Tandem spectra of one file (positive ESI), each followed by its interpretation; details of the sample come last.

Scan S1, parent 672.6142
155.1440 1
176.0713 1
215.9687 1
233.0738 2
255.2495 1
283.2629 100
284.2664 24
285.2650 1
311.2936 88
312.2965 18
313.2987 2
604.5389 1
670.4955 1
C40H82NO6+; most likely C40H78O6 as [M+NH4]+. No structure assigned. tR 10.2 min.
Assigned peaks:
- m/z 283.2629 C18H35O2+
- m/z 311.2936 C20H39O2+
Possible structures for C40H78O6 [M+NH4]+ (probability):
- 0.45 2-[2-(2-hexadecanoyloxyethoxy)ethoxy]ethyl octadecanoate, CCCCCCCCCCCCCCCCCC(=O)OCCOCCOCCOC(=O)CCCCCCCCCCCCCCC
- 0.04 CC(C)CCCCCCCCCCCCCCC(=O)OCCOCCOCCOC(=O)CCCCCCCCCCCCC(C)C (in silico)
- 0.51 not listed

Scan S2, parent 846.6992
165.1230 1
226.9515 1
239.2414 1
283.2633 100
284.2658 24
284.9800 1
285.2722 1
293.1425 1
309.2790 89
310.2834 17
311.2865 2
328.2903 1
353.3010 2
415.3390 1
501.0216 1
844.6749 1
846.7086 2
C48H96NO10+; most likely C48H92O10 as [M+NH4]+. No structure assigned. tR 11.3 min.
Assigned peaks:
- m/z 283.2633 C18H35O2+
- m/z 309.2790 C20H37O2+
- m/z 846.7086 C48H96NO10+ (precursor)
Possible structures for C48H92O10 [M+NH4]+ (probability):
- 0.22 CCCCCCCCC=CCCCCCCCC(=O)OCCOCCOCCOCCOCCOCCOCCOC(=O)CCCCCCCCCCCCCCC (in silico)
- 0.78 not listed

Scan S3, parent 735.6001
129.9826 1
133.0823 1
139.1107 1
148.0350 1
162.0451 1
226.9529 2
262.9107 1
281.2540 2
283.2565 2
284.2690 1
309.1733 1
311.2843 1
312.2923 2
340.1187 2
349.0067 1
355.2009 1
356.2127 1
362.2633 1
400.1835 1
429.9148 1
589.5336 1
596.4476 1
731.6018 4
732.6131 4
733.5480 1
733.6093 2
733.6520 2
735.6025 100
Unassigned. tR 10.7 min.

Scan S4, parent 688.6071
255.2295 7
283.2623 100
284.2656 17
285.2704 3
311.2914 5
C40H82NO7+; most likely C40H78O7 as [M+NH4]+. No structure assigned. tR 11.6 min.
Assigned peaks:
- m/z 255.2295 C16H31O2+
- m/z 283.2623 C18H35O2+
- m/z 311.2914 C20H39O2+
Possible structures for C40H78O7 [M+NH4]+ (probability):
- 0.45 CCCCCCCCCCCCCCCC(=O)OCCOCCOCCOCCOC(=O)CCCCCCCCCCCCCCC
- 0.07 CCCCCCCCCCCCCCCCCC(=O)OCCOCCOCCOCCOC(=O)CCCCCCCCCCCCC (in silico)
- 0.48 not listed

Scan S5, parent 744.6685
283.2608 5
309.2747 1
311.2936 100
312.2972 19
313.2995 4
C44H90NO7+; most likely C44H86O7 as [M+NH4]+. No structure assigned. tR 11.8 min.
Assigned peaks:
- m/z 283.2608 C18H35O2+
- m/z 311.2936 C20H39O2+
Possible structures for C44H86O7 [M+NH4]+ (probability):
- 0.48 CCCCCCCCCCCCCCCCCC(=O)OCCOCCOCCOCCOC(=O)CCCCCCCCCCCCCCCCC
- 0.07 CC(C)CCCCCCCCCCCCCCC(=O)OCCOCCOCCOCCOC(=O)CCCCCCCCCCCCCCC(C)C
- 0.45 not listed

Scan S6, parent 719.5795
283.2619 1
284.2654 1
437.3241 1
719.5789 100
The ion is C44H79O7+. tR 11.6 min.
Assigned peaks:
- m/z 283.2619 C18H35O2+
- m/z 437.3241 C26H45O5+
- m/z 719.5789 C44H79O7+ (precursor)
Possible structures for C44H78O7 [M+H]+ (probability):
- 0.28 O=C(OCCCCCCCCCCCCCCCCC1CO1)C1CC2OC2CC1C(=O)OCCCCCCCCCCCCCCCCC1CO1
- 0.12 CCCCCCCCC1OC1CCCCCCCCOC(=O)C1CC2OC2CC1C(=O)OCCCCCCCCC1OC1CCCCCCCC
- 0.11 CCCCCCCCCCCCCCCCC1OC1OC(=O)C1CC2OC2CC1C(=O)OC1OC1CCCCCCCCCCCCCCCC
- 0.07 CC1OC1CCCCCCCCCCCCCCCOC(=O)C1CC2OC2CC1C(=O)OCCCCCCCCCCCCCCCC1OC1C
- 0.42 not listed

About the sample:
Organism: Actinomycetes
Project: T ISH SEVEN STRAIN MODELLING
